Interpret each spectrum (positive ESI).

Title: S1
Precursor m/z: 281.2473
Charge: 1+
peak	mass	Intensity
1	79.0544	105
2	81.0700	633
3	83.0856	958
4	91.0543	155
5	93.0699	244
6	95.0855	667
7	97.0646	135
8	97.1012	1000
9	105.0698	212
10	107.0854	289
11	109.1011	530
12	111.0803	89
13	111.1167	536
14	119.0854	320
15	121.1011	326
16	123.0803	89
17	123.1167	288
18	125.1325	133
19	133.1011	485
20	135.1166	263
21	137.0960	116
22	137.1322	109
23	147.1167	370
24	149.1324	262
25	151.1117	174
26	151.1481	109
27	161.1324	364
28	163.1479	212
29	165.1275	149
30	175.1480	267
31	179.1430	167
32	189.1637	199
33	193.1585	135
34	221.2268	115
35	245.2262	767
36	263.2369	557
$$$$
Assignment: Composition C18H33O2+; not identified further. Likely class: Fatty Acyls. Retention time: 5.2 min.
Assigned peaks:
- 79.0544: C6H7+
- 81.0700: C6H9+
- 83.0856: C6H11+ (loss of C12H22O2)
- 91.0543: C7H7+ (loss of C11H26O2)
- 93.0699: C7H9+ (loss of C11H24O2)
- 95.0855: C7H11+ (loss of C11H22O2)
- 97.0646: C6H9O+ (loss of C12H24O)
- 97.1012: C7H13+ (loss of C11H20O2)
- 105.0698: C8H9+ (loss of C10H24O2)
- 107.0854: C8H11+ (loss of C10H22O2)
- 109.1011: C8H13+ (loss of C10H20O2)
- 111.0803: C7H11O+ (loss of C11H22O)
- 111.1167: C8H15+ (loss of C10H18O2)
- 119.0854: C9H11+ (loss of C9H22O2)
- 123.0803: C8H11O+ (loss of C10H22O)
- 123.1167: C9H15+ (loss of C9H18O2)
- 125.1325: C9H17+ (loss of C9H16O2)
- 133.1011: C10H13+ (loss of C8H20O2)
- 135.1166: C10H15+ (loss of C8H18O2)
- 137.0960: C9H13O+ (loss of C9H20O)
- 137.1322: C10H17+ (loss of C8H16O2)
- 147.1167: C11H15+ (loss of C7H18O2)
- 149.1324: C11H17+ (loss of C7H16O2)
- 151.1117: C10H15O+ (loss of C8H18O)
- 151.1481: C11H19+ (loss of C7H14O2)
- 163.1479: C12H19+ (loss of C6H14O2)
- 165.1275: C11H17O+ (loss of C7H16O)
- 179.1430: C12H19O+ (loss of C6H14O)
- 193.1585: C13H21O+ (loss of C5H12O)
- 221.2268: C16H29+ (loss of C2H4O2)
- 245.2262: C18H29+ (loss of 2 H2O)
- 263.2369: C18H31O+ (loss of H2O)

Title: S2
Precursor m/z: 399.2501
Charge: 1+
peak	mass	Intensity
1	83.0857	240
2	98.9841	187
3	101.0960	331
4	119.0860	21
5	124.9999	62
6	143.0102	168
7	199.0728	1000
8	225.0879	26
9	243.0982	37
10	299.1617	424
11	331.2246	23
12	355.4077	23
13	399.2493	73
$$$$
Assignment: C18H39O7P, seen as [M+H]+. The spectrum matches Tri(butoxyethyl)phosphate, CCCCOCCOP(=O)(OCCOCCCC)OCCOCCCC (MSI level 2). A positional isomer or stereoisomer could give the same spectrum. Class: Organic phosphoric acids and derivatives. Retention time: 5.2 min.
Assigned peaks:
- 83.0857: C6H11+
- 98.9841: H4O4P+
- 101.0960: C6H13O+ from *CCOCCCC
- 124.9999: C2H6O4P+
- 143.0102: C2H8O5P+
- 199.0728: C6H16O5P+
- 225.0879: C8H18O5P+ (loss of C10H22O2)
- 243.0982: C8H20O6P+ (loss of C10H20O)
- 299.1617: C12H28O6P+ from *OP(=O)(OCCOCCCC)OCCOCCCC
- 399.2493: C18H40O7P+ (precursor)

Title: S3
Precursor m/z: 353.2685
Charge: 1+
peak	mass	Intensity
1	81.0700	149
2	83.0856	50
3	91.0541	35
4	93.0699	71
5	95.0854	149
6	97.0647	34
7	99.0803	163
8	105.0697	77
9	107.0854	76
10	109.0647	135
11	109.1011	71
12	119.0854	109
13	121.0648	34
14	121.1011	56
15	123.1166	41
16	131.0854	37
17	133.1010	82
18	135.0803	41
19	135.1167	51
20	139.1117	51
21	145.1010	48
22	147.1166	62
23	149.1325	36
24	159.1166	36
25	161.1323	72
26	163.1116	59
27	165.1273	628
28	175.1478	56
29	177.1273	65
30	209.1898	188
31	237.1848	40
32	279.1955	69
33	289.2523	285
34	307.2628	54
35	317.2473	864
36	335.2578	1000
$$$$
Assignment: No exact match. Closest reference: FA 18:2;O ([M+H]+ 297.2424), shifted by +56.0262 (+C3H4O). So [M+H]+ of C21H36O4. The scaffold is a hypothesis. Retention time: 5.4 min.
Assigned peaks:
- 81.0700: C6H9+
- 83.0856: C6H11+
- 93.0699: C7H9+
- 95.0854: C7H11+
- 99.0803: C6H11O+
- 105.0697: C8H9+
- 107.0854: C8H11+
- 109.1011: C8H13+
- 119.0854: C9H11+
- 123.1166: C9H15+
- 131.0854: C10H11+
- 133.1010: C10H13+
- 135.0803: C9H11O+
- 135.1167: C10H15+
- 139.1117: C9H15O+
- 145.1010: C11H13+
- 147.1166: C11H15+
- 149.1325: C11H17+
- 159.1166: C12H15+ (loss of C9H22O4)
- 161.1323: C12H17+ (loss of C9H20O4)
- 163.1116: C11H15O+ (loss of C10H22O3)
- 165.1273: C11H17O+ (loss of C10H20O3)
- 175.1478: C13H19+ (loss of C8H18O4)
- 177.1273: C12H17O+ (loss of C9H20O3)
- 237.1848: C15H25O2+ (loss of C6H12O2)
- 279.1955: C17H27O3+ (loss of C4H10O)
- 289.2523: C20H33O+ (loss of CH2O2 + H2O)
- 307.2628: C20H35O2+ (loss of CH2O2)
- 317.2473: C21H33O2+ (loss of 2 H2O)
- 335.2578: C21H35O3+ (loss of H2O)

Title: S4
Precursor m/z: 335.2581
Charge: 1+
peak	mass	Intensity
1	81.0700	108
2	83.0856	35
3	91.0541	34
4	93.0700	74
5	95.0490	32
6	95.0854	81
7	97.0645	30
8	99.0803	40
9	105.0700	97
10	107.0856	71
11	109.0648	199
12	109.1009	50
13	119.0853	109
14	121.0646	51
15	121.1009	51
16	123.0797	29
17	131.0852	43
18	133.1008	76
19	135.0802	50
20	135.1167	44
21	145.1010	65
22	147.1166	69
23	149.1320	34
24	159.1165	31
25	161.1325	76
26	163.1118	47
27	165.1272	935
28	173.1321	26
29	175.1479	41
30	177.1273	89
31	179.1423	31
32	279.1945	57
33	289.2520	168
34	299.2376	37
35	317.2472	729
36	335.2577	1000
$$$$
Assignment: Composition C21H35O3+; not identified further. May be an in-source fragment of S3. Retention time: 5.4 min.
Assigned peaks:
- 81.0700: C6H9+
- 93.0700: C7H9+
- 95.0854: C7H11+
- 99.0803: C6H11O+
- 105.0700: C8H9+
- 107.0856: C8H11+
- 109.0648: C7H9O+
- 109.1009: C8H13+
- 119.0853: C9H11+
- 121.0646: C8H9O+
- 131.0852: C10H11+
- 133.1008: C10H13+
- 135.0802: C9H11O+
- 135.1167: C10H15+
- 145.1010: C11H13+ (loss of C10H22O3)
- 147.1166: C11H15+ (loss of C10H20O3)
- 161.1325: C12H17+ (loss of C9H18O3)
- 163.1118: C11H15O+ (loss of C10H20O2)
- 165.1272: C11H17O+ (loss of C10H18O2)
- 175.1479: C13H19+ (loss of C8H16O3)
- 177.1273: C12H17O+ (loss of C9H18O2)
- 279.1945: C17H27O3+ (loss of C4H8)
- 289.2520: C20H33O+ (loss of CH2O2)
- 317.2472: C21H33O2+ (loss of H2O)
- 335.2577: C21H35O3+ (precursor)

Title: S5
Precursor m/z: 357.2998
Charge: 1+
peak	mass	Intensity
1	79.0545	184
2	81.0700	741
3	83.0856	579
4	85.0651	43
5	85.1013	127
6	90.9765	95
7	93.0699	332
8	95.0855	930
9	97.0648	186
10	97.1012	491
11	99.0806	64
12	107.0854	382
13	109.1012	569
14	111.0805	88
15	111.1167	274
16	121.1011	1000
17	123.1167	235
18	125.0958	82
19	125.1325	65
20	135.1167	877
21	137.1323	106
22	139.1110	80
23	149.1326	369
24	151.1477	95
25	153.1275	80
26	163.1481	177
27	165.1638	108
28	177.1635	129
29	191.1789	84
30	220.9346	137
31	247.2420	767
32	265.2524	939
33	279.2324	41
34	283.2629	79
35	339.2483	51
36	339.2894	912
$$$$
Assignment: Lipid MG 18:1 (C21H40O4, [M+H]+), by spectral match. Class: monoacylglycerol. Retention time: 5.5 min.
Assigned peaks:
- 81.0700: C6H9+
- 83.0856: C6H11+
- 85.1013: C6H13+
- 93.0699: C7H9+
- 95.0855: C7H11+
- 97.0648: C6H9O+
- 97.1012: C7H13+
- 107.0854: C8H11+
- 109.1012: C8H13+
- 111.0805: C7H11O+
- 111.1167: C8H15+
- 123.1167: C9H15+
- 125.0958: C8H13O+
- 135.1167: C10H15+
- 137.1323: C10H17+
- 139.1110: C9H15O+
- 149.1326: C11H17+
- 151.1477: C11H19+
- 153.1275: C10H17O+
- 163.1481: C12H19+ (loss of C9H22O4)
- 165.1638: C12H21+ (loss of C9H20O4)
- 177.1635: C13H21+ (loss of C8H20O4)
- 191.1789: C14H23+ (loss of C7H18O4)
- 247.2420: C18H31+ (loss of C3H10O4)
- 265.2524: C18H33O+ (loss of C3H8O3)
- 339.2894: C21H39O3+ (loss of H2O)

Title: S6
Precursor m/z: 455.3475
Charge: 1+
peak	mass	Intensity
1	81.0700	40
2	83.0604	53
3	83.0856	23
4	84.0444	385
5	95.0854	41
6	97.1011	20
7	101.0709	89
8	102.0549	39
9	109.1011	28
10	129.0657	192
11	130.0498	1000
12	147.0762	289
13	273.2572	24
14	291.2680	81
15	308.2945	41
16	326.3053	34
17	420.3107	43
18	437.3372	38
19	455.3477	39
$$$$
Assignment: C25H47N2O5+; most likely C25H46N2O5 as [M+H]+. No structure assigned. Likely class: Carboxylic acids and derivatives. Retention time: 5.5 min.
Assigned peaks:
- 83.0604: C4H7N2+
- 84.0444: C4H6NO+
- 95.0854: C7H11+
- 101.0709: C4H9N2O+
- 129.0657: C5H9N2O2+
- 130.0498: C5H8NO3+
- 147.0762: C5H11N2O3+
- 291.2680: C20H35O+ (loss of C5H12N2O4)
- 308.2945: C20H38NO+ (loss of C5H9NO4)
- 420.3107: C25H42NO4+ (loss of H2O + NH3)
- 455.3477: C25H47N2O5+ (precursor)

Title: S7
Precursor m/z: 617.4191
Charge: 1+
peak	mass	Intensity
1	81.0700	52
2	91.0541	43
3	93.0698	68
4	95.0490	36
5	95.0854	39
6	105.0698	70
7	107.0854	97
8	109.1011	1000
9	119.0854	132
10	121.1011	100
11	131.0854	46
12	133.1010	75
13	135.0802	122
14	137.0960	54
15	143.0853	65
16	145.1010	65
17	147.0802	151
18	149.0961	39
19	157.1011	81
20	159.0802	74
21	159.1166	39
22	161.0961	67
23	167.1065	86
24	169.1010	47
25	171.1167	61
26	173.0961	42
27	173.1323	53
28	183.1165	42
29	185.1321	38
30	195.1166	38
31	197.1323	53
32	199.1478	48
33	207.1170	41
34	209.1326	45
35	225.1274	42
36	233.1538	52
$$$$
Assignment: Level 3: related to the [M+H]+ ion of Fucoxanthin, CC(=O)OC1CC(C)(C)C(=C=CC(C)=CC=CC(C)=CC=CC=C(C)C=CC=C(C)C(=O)CC23OC2(C)CC(O)CC3(C)C)C(C)(O)C1, with -C2H2O (-42.0106 Da). So [M+H]+ of C40H56O5. Most simply an acetyl group removed, position undetermined. Treat the relationship as a lead only. Retention time: 5.6 min.
Assigned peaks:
- 81.0700: C6H9+
- 91.0541: C7H7+
- 93.0698: C7H9+
- 95.0490: C6H7O+
- 95.0854: C7H11+
- 105.0698: C8H9+
- 107.0854: C8H11+
- 109.1011: C8H13+
- 119.0854: C9H11+
- 131.0854: C10H11+
- 133.1010: C10H13+
- 135.0802: C9H11O+
- 137.0960: C9H13O+
- 143.0853: C11H11+
- 145.1010: C11H13+
- 147.0802: C10H11O+
- 149.0961: C10H13O+
- 157.1011: C12H13+
- 159.0802: C11H11O+
- 159.1166: C12H15+
- 161.0961: C11H13O+
- 169.1010: C13H13+
- 171.1167: C13H15+
- 173.0961: C12H13O+
- 173.1323: C13H17+
- 183.1165: C14H15+
- 195.1166: C15H15+
- 197.1323: C15H17+
- 207.1170: C16H15+
- 209.1326: C16H17+

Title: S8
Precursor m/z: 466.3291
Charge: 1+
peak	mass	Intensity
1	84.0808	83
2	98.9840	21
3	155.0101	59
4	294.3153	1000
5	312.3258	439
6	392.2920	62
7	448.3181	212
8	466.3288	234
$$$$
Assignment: C23H49NO6P+; most likely C23H48NO6P as [M+H]+. No structure assigned. Likely class: Glycerophospholipids. Retention time: 5.7 min.
Assigned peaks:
- 84.0808: C5H10N+
- 155.0101: C3H8O5P+
- 294.3153: C20H40N+ (loss of C3H9O6P)
- 312.3258: C20H42NO+ (loss of C3H7O5P)
- 392.2920: C20H43NO4P+ (loss of C3H6O2)
- 448.3181: C23H47NO5P+ (loss of H2O)
- 466.3288: C23H49NO6P+ (precursor)

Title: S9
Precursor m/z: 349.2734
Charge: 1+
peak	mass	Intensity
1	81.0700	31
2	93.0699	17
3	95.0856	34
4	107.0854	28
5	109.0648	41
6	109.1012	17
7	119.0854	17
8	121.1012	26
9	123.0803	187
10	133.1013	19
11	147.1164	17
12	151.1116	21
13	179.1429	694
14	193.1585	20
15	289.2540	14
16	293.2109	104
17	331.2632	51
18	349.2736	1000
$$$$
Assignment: Composition C22H37O3+; not identified further. Retention time: 5.7 min.
Assigned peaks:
- 81.0700: C6H9+
- 95.0856: C7H11+
- 107.0854: C8H11+
- 109.0648: C7H9O+
- 123.0803: C8H11O+
- 179.1429: C12H19O+ (loss of C10H18O2)
- 293.2109: C18H29O3+ (loss of C4H8)
- 331.2632: C22H35O2+ (loss of H2O)
- 349.2736: C22H37O3+ (precursor)

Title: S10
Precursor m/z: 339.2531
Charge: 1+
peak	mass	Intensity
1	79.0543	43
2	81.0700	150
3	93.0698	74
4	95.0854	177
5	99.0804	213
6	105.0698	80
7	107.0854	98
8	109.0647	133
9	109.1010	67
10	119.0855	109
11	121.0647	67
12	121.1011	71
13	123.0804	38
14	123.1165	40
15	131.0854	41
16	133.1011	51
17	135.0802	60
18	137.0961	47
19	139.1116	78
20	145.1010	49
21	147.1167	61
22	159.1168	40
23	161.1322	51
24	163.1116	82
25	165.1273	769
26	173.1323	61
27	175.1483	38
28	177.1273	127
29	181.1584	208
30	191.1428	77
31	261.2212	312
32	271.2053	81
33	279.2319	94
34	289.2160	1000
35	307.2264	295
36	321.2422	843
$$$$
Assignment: C20H35O4+; most likely C20H34O4 as [M+H]+. No structure assigned. Retention time: 5.8 min.
Assigned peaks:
- 79.0543: C6H7+
- 81.0700: C6H9+
- 93.0698: C7H9+
- 95.0854: C7H11+
- 99.0804: C6H11O+
- 105.0698: C8H9+
- 107.0854: C8H11+
- 109.0647: C7H9O+
- 109.1010: C8H13+
- 119.0855: C9H11+
- 121.0647: C8H9O+
- 131.0854: C10H11+
- 133.1011: C10H13+
- 135.0802: C9H11O+
- 137.0961: C9H13O+
- 139.1116: C9H15O+
- 145.1010: C11H13+ (loss of C9H22O4)
- 147.1167: C11H15+ (loss of C9H20O4)
- 159.1168: C12H15+ (loss of C8H20O4)
- 161.1322: C12H17+ (loss of C8H18O4)
- 163.1116: C11H15O+ (loss of C9H20O3)
- 165.1273: C11H17O+ (loss of C9H18O3)
- 173.1323: C13H17+ (loss of C7H18O4)
- 177.1273: C12H17O+ (loss of C8H18O3)
- 181.1584: C12H21O+ (loss of C8H14O3)
- 191.1428: C13H19O+ (loss of C7H16O3)
- 261.2212: C18H29O+ (loss of C2H6O3)
- 271.2053: C19H27O+ (loss of CH8O3)
- 279.2319: C18H31O2+ (loss of C2H4O2)
- 289.2160: C19H29O2+ (loss of CH6O2)
- 307.2264: C19H31O3+ (loss of CH4O)
- 321.2422: C20H33O3+ (loss of H2O)

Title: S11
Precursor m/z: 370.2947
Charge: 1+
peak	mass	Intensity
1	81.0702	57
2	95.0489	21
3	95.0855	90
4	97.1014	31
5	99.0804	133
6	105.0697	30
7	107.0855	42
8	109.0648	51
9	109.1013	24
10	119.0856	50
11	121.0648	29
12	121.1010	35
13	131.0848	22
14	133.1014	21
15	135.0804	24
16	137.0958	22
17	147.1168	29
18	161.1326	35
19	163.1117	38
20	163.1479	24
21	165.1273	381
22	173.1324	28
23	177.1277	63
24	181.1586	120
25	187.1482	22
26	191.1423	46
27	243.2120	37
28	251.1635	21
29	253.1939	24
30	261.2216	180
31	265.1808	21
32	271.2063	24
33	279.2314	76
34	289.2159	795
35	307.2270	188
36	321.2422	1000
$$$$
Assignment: Composition C21H40NO4+; not identified further. Retention time: 5.8 min.
Assigned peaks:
- 81.0702: C6H9+
- 95.0855: C7H11+
- 99.0804: C6H11O+
- 107.0855: C8H11+
- 109.0648: C7H9O+
- 119.0856: C9H11+
- 165.1273: C11H17O+
- 177.1277: C12H17O+ (loss of C9H23NO3)
- 181.1586: C12H21O+ (loss of C9H19NO3)
- 191.1423: C13H19O+ (loss of C8H21NO3)
- 261.2216: C18H29O+ (loss of C3H11NO3)
- 279.2314: C18H31O2+ (loss of C3H9NO2)
- 289.2159: C19H29O2+ (loss of C2H11NO2)
- 307.2270: C19H31O3+ (loss of C2H9NO)
- 321.2422: C20H33O3+ (loss of CH7NO)

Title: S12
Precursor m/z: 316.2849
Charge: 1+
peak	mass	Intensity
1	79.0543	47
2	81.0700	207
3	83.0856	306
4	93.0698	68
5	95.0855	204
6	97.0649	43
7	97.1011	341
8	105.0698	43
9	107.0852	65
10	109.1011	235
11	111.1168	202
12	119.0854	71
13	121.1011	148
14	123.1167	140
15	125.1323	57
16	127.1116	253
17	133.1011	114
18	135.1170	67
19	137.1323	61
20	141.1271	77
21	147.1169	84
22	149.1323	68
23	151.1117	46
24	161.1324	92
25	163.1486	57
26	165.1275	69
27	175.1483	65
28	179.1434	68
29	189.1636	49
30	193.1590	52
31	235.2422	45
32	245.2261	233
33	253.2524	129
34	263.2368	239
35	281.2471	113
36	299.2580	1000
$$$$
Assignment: C18H38NO3+; most likely C18H34O3 as [M+NH4]+. No structure assigned. Likely class: Fatty Acyls. Retention time: 5.9 min.
Chance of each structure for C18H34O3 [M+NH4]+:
- FA 18:1+1O, CCCCCCCCC1OC1CCCCCCCC(=O)O 0.29
- 10-Oxooctadecanoic acid, CCCCCCCCC(=O)CCCCCCCCC(=O)O 0.25
- 9-Oxooctadecanoic acid, CCCCCCCCCC(=O)CCCCCCCC(=O)O 0.04
- something else 0.42
Assigned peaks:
- 79.0543: C6H7+
- 81.0700: C6H9+
- 83.0856: C6H11+
- 93.0698: C7H9+
- 95.0855: C7H11+
- 97.0649: C6H9O+
- 97.1011: C7H13+
- 105.0698: C8H9+
- 107.0852: C8H11+
- 109.1011: C8H13+
- 111.1168: C8H15+
- 119.0854: C9H11+ (loss of C9H27NO3)
- 123.1167: C9H15+ (loss of C9H23NO3)
- 125.1323: C9H17+ (loss of C9H21NO3)
- 127.1116: C8H15O+ (loss of C10H23NO2)
- 133.1011: C10H13+ (loss of C8H25NO3)
- 135.1170: C10H15+ (loss of C8H23NO3)
- 137.1323: C10H17+ (loss of C8H21NO3)
- 141.1271: C9H17O+ (loss of C9H21NO2)
- 147.1169: C11H15+ (loss of C7H23NO3)
- 149.1323: C11H17+ (loss of C7H21NO3)
- 151.1117: C10H15O+ (loss of C8H23NO2)
- 161.1324: C12H17+ (loss of C6H21NO3)
- 163.1486: C12H19+ (loss of C6H19NO3)
- 165.1275: C11H17O+ (loss of C7H21NO2)
- 235.2422: C17H31+ (loss of CH7NO3)
- 245.2261: C18H29+ (loss of H9NO3)
- 253.2524: C17H33O+ (loss of CH5NO2)
- 263.2368: C18H31O+ (loss of 2 H2O + NH3)
- 281.2471: C18H33O2+ (loss of H2O + NH3)
- 299.2580: C18H35O3+ (loss of NH3)

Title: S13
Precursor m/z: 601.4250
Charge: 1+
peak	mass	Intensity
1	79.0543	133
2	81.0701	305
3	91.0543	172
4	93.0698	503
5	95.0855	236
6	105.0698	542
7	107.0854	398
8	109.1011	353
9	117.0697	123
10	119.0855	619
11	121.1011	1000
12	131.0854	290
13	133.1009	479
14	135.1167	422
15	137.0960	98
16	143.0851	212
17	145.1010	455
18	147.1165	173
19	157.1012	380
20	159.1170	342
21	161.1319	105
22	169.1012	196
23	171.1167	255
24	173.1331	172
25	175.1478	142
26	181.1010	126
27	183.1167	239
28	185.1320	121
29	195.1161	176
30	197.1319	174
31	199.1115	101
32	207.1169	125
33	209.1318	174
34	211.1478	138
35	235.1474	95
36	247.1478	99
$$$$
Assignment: Composition C40H57O4+; not identified further. Likely class: Prenol lipids. Retention time: 6.1 min.
Assigned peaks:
- 79.0543: C6H7+
- 81.0701: C6H9+
- 91.0543: C7H7+
- 93.0698: C7H9+
- 95.0855: C7H11+
- 105.0698: C8H9+
- 107.0854: C8H11+
- 109.1011: C8H13+
- 117.0697: C9H9+
- 119.0855: C9H11+
- 131.0854: C10H11+
- 133.1009: C10H13+
- 135.1167: C10H15+
- 137.0960: C9H13O+
- 143.0851: C11H11+
- 145.1010: C11H13+
- 147.1165: C11H15+
- 157.1012: C12H13+
- 159.1170: C12H15+
- 161.1319: C12H17+
- 169.1012: C13H13+
- 171.1167: C13H15+
- 173.1331: C13H17+
- 175.1478: C13H19+
- 181.1010: C14H13+
- 183.1167: C14H15+
- 185.1320: C14H17+
- 195.1161: C15H15+
- 197.1319: C15H17+
- 199.1115: C14H15O+
- 207.1169: C16H15+
- 209.1318: C16H17+
- 211.1478: C16H19+
- 235.1474: C18H19+
- 247.1478: C19H19+

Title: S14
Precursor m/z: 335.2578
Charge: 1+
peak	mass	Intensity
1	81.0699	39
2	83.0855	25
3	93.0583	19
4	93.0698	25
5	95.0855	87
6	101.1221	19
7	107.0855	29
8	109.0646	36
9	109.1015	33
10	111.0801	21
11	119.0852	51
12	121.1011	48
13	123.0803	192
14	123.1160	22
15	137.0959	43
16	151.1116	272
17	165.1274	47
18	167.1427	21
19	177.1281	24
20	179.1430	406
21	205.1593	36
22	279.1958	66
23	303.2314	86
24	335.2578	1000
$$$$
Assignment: Composition C21H35O3+; not identified further. Retention time: 6.2 min.
Assigned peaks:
- 81.0699: C6H9+
- 83.0855: C6H11+
- 93.0698: C7H9+
- 95.0855: C7H11+
- 107.0855: C8H11+
- 109.0646: C7H9O+
- 109.1015: C8H13+
- 111.0801: C7H11O+
- 119.0852: C9H11+
- 123.0803: C8H11O+
- 123.1160: C9H15+
- 137.0959: C9H13O+ (loss of C12H22O2)
- 151.1116: C10H15O+ (loss of C11H20O2)
- 165.1274: C11H17O+ (loss of C10H18O2)
- 167.1427: C11H19O+ (loss of C10H16O2)
- 177.1281: C12H17O+ (loss of C9H18O2)
- 179.1430: C12H19O+ (loss of C9H16O2)
- 205.1593: C14H21O+ (loss of C7H14O2)
- 279.1958: C17H27O3+ (loss of C4H8)
- 303.2314: C20H31O2+ (loss of CH4O)
- 335.2578: C21H35O3+ (precursor)

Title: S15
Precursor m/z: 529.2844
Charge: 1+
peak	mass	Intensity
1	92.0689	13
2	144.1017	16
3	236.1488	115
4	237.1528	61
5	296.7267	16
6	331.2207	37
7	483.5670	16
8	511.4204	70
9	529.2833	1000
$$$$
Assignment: Unassigned. Retention time: 6.3 min.

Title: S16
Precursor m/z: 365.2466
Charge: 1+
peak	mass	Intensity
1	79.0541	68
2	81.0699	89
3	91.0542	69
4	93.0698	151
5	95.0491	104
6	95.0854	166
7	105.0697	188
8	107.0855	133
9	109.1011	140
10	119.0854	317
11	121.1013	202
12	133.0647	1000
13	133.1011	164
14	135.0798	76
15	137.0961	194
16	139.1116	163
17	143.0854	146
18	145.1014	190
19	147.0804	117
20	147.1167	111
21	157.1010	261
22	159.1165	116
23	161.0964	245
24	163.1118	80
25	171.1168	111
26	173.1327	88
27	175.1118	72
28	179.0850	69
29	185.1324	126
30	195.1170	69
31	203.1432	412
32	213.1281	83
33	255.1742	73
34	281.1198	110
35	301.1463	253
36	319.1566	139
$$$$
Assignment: C25H33O2+; most likely C25H32O2 as [M+H]+. No structure assigned. Likely class: Prenol lipids. Retention time: 6.4 min.
Chance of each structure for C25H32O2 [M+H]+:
- CC(C=O)=CC=CC=C(C)C=CC=C(C)C=CC1=C(C)C(=O)CCC1(C)C (in silico) 0.09
- CC(C=CC1=C(O)CCCC1(C)C)=CC=CC(C)=Cc1ccc(O)c(C)c1 0.04
- something else 0.87
Assigned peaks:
- 79.0541: C6H7+
- 81.0699: C6H9+
- 91.0542: C7H7+
- 93.0698: C7H9+
- 95.0491: C6H7O+
- 95.0854: C7H11+
- 105.0697: C8H9+
- 107.0855: C8H11+
- 109.1011: C8H13+
- 119.0854: C9H11+
- 133.0647: C9H9O+
- 133.1011: C10H13+
- 135.0798: C9H11O+
- 137.0961: C9H13O+
- 139.1116: C9H15O+
- 143.0854: C11H11+
- 145.1014: C11H13+
- 147.0804: C10H11O+
- 147.1167: C11H15+
- 157.1010: C12H13+
- 159.1165: C12H15+
- 161.0964: C11H13O+
- 163.1118: C11H15O+
- 171.1168: C13H15+ (loss of C12H18O2)
- 173.1327: C13H17+ (loss of C12H16O2)
- 175.1118: C12H15O+ (loss of C13H18O)
- 179.0850: C14H11+ (loss of C11H22O2)
- 185.1324: C14H17+ (loss of C11H16O2)
- 195.1170: C15H15+ (loss of C10H18O2)
- 203.1432: C14H19O+ (loss of C11H14O)
- 213.1281: C15H17O+ (loss of C10H16O)
- 255.1742: C18H23O+ (loss of C7H10O)

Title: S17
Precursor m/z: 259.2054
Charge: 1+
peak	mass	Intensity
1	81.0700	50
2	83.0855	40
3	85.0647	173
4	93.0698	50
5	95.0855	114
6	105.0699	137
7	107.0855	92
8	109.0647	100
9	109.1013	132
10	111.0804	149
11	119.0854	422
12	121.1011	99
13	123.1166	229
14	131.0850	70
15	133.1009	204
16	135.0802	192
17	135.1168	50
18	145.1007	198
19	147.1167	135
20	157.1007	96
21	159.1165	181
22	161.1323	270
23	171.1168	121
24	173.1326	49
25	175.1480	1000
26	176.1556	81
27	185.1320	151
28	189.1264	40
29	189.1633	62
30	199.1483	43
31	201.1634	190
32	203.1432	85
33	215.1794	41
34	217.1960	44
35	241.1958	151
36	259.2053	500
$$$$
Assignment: Composition C18H27O+; not identified further. Likely class: Prenol lipids. Retention time: 6.5 min.
Assigned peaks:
- 81.0700: C6H9+ (loss of C12H18O)
- 85.0647: C5H9O+ (loss of C13H18)
- 93.0698: C7H9+ (loss of C11H18O)
- 95.0855: C7H11+ (loss of C11H16O)
- 105.0699: C8H9+ (loss of C10H18O)
- 107.0855: C8H11+ (loss of C10H16O)
- 109.0647: C7H9O+ (loss of C11H18)
- 109.1013: C8H13+ (loss of C10H14O)
- 111.0804: C7H11O+ (loss of C11H16)
- 119.0854: C9H11+ (loss of C9H16O)
- 123.1166: C9H15+ (loss of C9H12O)
- 131.0850: C10H11+ (loss of C8H16O)
- 133.1009: C10H13+ (loss of C8H14O)
- 135.0802: C9H11O+ (loss of C9H16)
- 135.1168: C10H15+ (loss of C8H12O)
- 145.1007: C11H13+ (loss of C7H14O)
- 147.1167: C11H15+ (loss of C7H12O)
- 157.1007: C12H13+ (loss of C6H14O)
- 159.1165: C12H15+ (loss of C6H12O)
- 161.1323: C12H17+ (loss of C6H10O)
- 171.1168: C13H15+ (loss of C5H12O)
- 173.1326: C13H17+ (loss of C5H10O)
- 175.1480: C13H19+ (loss of C5H8O)
- 185.1320: C14H17+ (loss of C4H10O)
- 189.1633: C14H21+ (loss of C4H6O)
- 199.1483: C15H19+ (loss of C3H8O)
- 201.1634: C15H21+ (loss of C3H6O)
- 203.1432: C14H19O+ (loss of C4H8)
- 215.1794: C16H23+ (loss of C2H4O)
- 241.1958: C18H25+ (loss of H2O)
- 259.2053: C18H27O+ (precursor)

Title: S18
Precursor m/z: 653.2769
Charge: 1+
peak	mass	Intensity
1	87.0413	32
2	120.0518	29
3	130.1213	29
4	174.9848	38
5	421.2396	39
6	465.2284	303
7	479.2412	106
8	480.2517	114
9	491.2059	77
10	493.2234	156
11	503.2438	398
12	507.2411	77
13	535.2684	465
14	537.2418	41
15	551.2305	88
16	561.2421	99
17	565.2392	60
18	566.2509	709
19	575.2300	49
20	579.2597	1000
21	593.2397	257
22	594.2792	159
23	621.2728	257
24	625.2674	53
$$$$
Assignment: Unknown. Retention time: 6.5 min.

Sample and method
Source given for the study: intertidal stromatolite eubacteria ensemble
Acquired on: Q Exactive
Study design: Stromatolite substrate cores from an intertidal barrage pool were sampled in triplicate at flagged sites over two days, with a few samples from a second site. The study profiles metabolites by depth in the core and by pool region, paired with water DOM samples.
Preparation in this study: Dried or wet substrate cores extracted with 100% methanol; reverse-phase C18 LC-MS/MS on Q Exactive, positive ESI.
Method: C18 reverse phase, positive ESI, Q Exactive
Core depth: middle
Setting: Middle of pool
Extract: methanol (100%)
Time: day 2
Material: stromatolite substrate core
Dataset: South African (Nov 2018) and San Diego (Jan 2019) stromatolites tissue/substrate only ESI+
